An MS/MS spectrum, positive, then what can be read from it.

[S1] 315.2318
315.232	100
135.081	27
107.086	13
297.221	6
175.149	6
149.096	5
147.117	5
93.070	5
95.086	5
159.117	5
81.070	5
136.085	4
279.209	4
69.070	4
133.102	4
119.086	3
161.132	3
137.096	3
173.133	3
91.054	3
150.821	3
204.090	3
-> Ion formula C21H31O2+; adduct and structure open. Likely class: Steroids and steroid derivatives. Eluted at 341 s.

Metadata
Organism or sample type: Rattus
MS platform: Q Exactive
Preparation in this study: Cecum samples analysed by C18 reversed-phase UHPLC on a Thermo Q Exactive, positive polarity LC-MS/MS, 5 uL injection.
Material: cecum
Method: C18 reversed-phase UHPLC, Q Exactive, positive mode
Title: SEED - Rat Cecum
